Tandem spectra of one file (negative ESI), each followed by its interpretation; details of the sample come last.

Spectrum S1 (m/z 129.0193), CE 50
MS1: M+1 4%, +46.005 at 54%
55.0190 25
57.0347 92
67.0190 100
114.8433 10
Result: Ion formula C5H5O4-; adduct and structure open. May be an in-source fragment. RT = 4.1 min.
Assigned peaks: 67.0190 = C4H3O- loss of CH2O3; 57.0347 = C3H5O- loss of C2O3; 55.0190 = C3H3O- loss of C2H2O3

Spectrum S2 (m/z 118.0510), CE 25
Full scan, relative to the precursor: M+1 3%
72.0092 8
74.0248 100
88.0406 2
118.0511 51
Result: Likely formula C4H9NO3 ([M-H]-, ion C4H8NO3-). RT = 4.1 min.
Ranked candidates for C4H9NO3 [M-H]-: threonine, CC(O)C(N)C(=O)O (0.16); O-methylserine, COCC(N)C(=O)O (0.05); 2,3-dihydroxybutanamide, CC(O)C(O)C(N)=O (0.03); other (0.76)
Assigned peaks: 118.0511 = C4H8NO3- precursor; 74.0248 = C2H4NO2- loss of C2H4O; 72.0092 = C2H2NO2- loss of C2H6O

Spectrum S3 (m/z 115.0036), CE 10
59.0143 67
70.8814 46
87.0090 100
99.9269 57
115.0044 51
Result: Likely formula C4H4O4 ([M-H]-, ion C4H3O4-). RT = 4.0 min.
Ranked candidates for C4H4O4 [M-H]-: Glycolide, O=C1COC(=O)CO1 (0.24); 2,3,4-trihydroxycyclobut-2-en-1-one, O=C1C(O)=C(O)C1O (0.08); other (0.68)
Assigned peaks: 115.0044 = C4H3O4- precursor; 87.0090 = C3H3O3- loss of CO; 59.0143 = C2H3O2- loss of C2O2

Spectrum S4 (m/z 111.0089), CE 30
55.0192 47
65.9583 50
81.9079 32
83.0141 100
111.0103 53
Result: Likely formula C5H4O3 ([M-H]-, ion C5H3O3-). RT = 4.0 min.
Ranked candidates for C5H4O3 [M-H]-: 4-hydroxyfuran-2-carbaldehyde, O=Cc1cc(O)co1 (0.13); 5-hydroxyfuran-2-carbaldehyde, O=Cc1ccc(O)o1 (0.09); 3-hydroxyfuran-2-carbaldehyde, O=Cc1occc1O (0.07); 3-hydroxy-2H-pyran-2-one, O=c1occcc1O (0.06); 2-hydroxyfuran-3-carbaldehyde, O=Cc1ccoc1O (0.05); other (0.60)
Assigned peaks: 83.0141 = C4H3O2- loss of CO; 55.0192 = C3H3O- loss of C2O2

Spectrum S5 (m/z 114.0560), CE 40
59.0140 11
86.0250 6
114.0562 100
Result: Ion formula C5H8NO2-; adduct and structure open. RT = 4.1 min.
Assigned peaks: 114.0562 = C5H8NO2- precursor; 86.0250 = C3H4NO2- loss of C2H4; 59.0140 = C2H3O2- loss of C3H5N

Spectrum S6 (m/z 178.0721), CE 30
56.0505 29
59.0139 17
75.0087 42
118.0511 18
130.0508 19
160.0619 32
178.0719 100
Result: Ion formula C6H12NO5-; adduct and structure open. RT = 4.2 min.
Assigned peaks: 178.0719 = C6H12NO5- precursor; 160.0619 = C6H10NO4- loss of H2O; 130.0508 = C5H8NO3- loss of CH4O2; 118.0511 = C4H8NO3- loss of C2H4O2; 75.0087 = C2H3O3-; 59.0139 = C2H3O2-; 56.0505 = C3H6N-

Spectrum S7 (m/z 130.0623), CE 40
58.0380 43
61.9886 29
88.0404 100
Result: Ion formula C4H8N3O2-; adduct and structure open. RT = 4.1 min.
Assigned peaks: 88.0404 = C3H6NO2- loss of CH2N2

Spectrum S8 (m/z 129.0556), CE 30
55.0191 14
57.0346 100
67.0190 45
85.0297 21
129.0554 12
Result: Ion formula C6H9O3-; adduct and structure open. RT = 4.0 min.
Assigned peaks: 129.0554 = C6H9O3- precursor; 85.0297 = C4H5O2- loss of C2H4O; 67.0190 = C4H3O- loss of C2H6O2; 57.0346 = C3H5O- loss of C3H4O2; 55.0191 = C3H3O- loss of C3H6O2

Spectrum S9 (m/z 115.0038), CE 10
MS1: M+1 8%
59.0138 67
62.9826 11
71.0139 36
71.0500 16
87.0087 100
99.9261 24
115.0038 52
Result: Likely formula C4H4O4 ([M-H]-, ion C4H3O4-). RT = 4.1 min.
Ranked candidates for C4H4O4 [M-H]-: 2-formyloxyprop-2-enoic acid, C=C(OC=O)C(=O)O (0.07); 3,3-dihydroxyfuran-2-one, O=C1OC=CC1(O)O (0.07); Formylpyruvate, O=CCC(=O)C(=O)O (0.04); other (0.82)
Assigned peaks: 115.0038 = C4H3O4- precursor; 87.0087 = C3H3O3- loss of CO; 71.0139 = C3H3O2- loss of CO2; 59.0138 = C2H3O2- loss of C2O2

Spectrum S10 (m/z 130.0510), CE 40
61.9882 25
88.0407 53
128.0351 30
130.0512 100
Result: Ion formula C5H8NO3-; adduct and structure open. RT = 4.0 min.
Assigned peaks: 130.0512 = C5H8NO3- precursor; 88.0407 = C3H6NO2- loss of C2H2O

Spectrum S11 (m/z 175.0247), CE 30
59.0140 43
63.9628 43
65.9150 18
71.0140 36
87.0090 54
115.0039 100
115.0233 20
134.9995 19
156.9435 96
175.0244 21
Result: Ion formula C6H7O6-; adduct and structure open. Class: Dihydrofurans. RT = 4.0 min.
Assigned peaks: 175.0244 = C6H7O6- precursor; 115.0039 = C4H3O4- loss of C2H4O2; 87.0090 = C3H3O3- loss of C3H4O3; 71.0140 = C3H3O2-; 59.0140 = C2H3O2-

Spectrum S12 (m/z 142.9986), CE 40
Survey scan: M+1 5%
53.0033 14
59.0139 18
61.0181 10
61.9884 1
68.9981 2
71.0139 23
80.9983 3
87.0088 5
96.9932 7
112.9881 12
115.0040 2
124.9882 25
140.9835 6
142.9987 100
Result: Ion formula C5H3O5-; adduct and structure open. RT = 4.1 min.
Assigned peaks: 142.9987 = C5H3O5- precursor; 115.0040 = C4H3O4- loss of CO; 112.9881 = C4HO4- loss of CH2O; 96.9932 = C4HO3- loss of CH2O2; 87.0088 = C3H3O3- loss of C2O2; 80.9983 = C4HO2- loss of CH2O3; 71.0139 = C3H3O2- loss of C2O3; 68.9981 = C3HO2- loss of C2H2O3; 59.0139 = C2H3O2- loss of C3O3; 53.0033 = C3HO- loss of C2H2O4

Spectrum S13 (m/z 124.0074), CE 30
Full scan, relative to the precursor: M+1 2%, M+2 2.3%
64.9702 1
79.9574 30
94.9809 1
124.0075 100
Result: Putatively Taurine (C2H7NO3S, [M-H]-): NCCS(=O)(=O)O. Compound class: Organic sulfonic acids and derivatives. RT = 4.1 min.
Assigned peaks: 124.0075 = C2H6NO3S- precursor; 94.9809 = CH3O3S- loss of CH3N; 64.9702 = HO2S- loss of C2H5NO

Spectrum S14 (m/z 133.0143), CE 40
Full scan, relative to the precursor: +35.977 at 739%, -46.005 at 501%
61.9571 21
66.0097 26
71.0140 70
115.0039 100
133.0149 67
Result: Ion formula C4H5O5-; adduct and structure open. RT = 4.1 min.
Assigned peaks: 133.0149 = C4H5O5- precursor; 115.0039 = C4H3O4- loss of H2O; 71.0140 = C3H3O2- loss of CH2O3

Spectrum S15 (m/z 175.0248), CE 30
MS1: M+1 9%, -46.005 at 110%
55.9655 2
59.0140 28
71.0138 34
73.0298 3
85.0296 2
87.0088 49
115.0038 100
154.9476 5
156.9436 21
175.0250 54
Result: Neutral formula C6H8O6 ([M-H]-); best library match Ascorbic acid, SMILES O=C1OC(C(O)CO)C(O)=C1O. The isomer OCC(O)c1oc(O)c(O)c1O fits about as well. Compound class: Dihydrofurans. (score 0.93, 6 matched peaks). RT = 4.1 min.
Assigned peaks: 175.0250 = C6H7O6- precursor; 115.0038 = C4H3O4- loss of C2H4O2; 87.0088 = C3H3O3- loss of C3H4O3; 85.0296 = C4H5O2- loss of C2H2O4; 73.0298 = C3H5O2-; 71.0138 = C3H3O2-; 59.0140 = C2H3O2-

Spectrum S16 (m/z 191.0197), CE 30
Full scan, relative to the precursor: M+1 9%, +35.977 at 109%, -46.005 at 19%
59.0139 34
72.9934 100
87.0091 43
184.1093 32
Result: Ion formula C6H7O7-; adduct and structure open. RT = 4.2 min.
Assigned peaks: 87.0091 = C3H3O3-; 72.9934 = C2HO3-; 59.0139 = C2H3O2-

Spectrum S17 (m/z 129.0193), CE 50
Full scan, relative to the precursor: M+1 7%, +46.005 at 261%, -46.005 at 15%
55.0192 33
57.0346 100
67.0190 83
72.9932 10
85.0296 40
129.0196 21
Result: Ion formula C5H5O4-; adduct and structure open. May be an in-source fragment. RT = 4.2 min.
Assigned peaks: 129.0196 = C5H5O4- precursor; 85.0296 = C4H5O2- loss of CO2; 72.9932 = C2HO3- loss of C3H4O; 67.0190 = C4H3O- loss of CH2O3; 57.0346 = C3H5O- loss of C2O3; 55.0192 = C3H3O- loss of C2H2O3

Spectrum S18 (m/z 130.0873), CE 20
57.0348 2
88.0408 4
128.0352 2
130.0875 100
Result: Ion formula C6H12NO2-; adduct and structure open. RT = 4.2 min.
Assigned peaks: 130.0875 = C6H12NO2- precursor; 88.0408 = C3H6NO2- loss of C3H6; 57.0348 = C3H5O- loss of C3H7NO

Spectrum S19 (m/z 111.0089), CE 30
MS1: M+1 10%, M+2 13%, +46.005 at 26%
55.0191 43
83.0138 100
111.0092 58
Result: Likely formula C5H4O3 ([M-H]-, ion C5H3O3-). RT = 4.1 min.
Ranked candidates for C5H4O3 [M-H]-: 3-hydroxy-2H-pyran-2-one, O=c1occcc1O (0.13); 2-hydroxyfuran-3-carbaldehyde, O=Cc1ccoc1O (0.06); 5-hydroxyfuran-2-carbaldehyde, O=Cc1ccc(O)o1 (0.06); 3-hydroxyfuran-2-carbaldehyde, O=Cc1occc1O (0.04); 5-hydroxycyclopent-3-ene-1,2-dione, O=C1C=CC(O)C1=O (in silico) (0.04); other (0.67)
Assigned peaks: 111.0092 = C5H3O3- precursor; 83.0138 = C4H3O2- loss of CO; 55.0191 = C3H3O- loss of C2O2

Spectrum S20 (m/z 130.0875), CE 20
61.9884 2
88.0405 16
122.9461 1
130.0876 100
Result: Ion formula C6H12NO2-; adduct and structure open. RT = 4.0 min.
Assigned peaks: 130.0876 = C6H12NO2- precursor; 88.0405 = C3H6NO2- loss of C3H6

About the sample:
MS platform: Thermo Orbitrap Exploris 120
Run type: pooled QC
Run details: material: Colon; chromatography: HILIC; Premier ZHILIC column (2.1 × 100 mm, 1.7 μm)
Project: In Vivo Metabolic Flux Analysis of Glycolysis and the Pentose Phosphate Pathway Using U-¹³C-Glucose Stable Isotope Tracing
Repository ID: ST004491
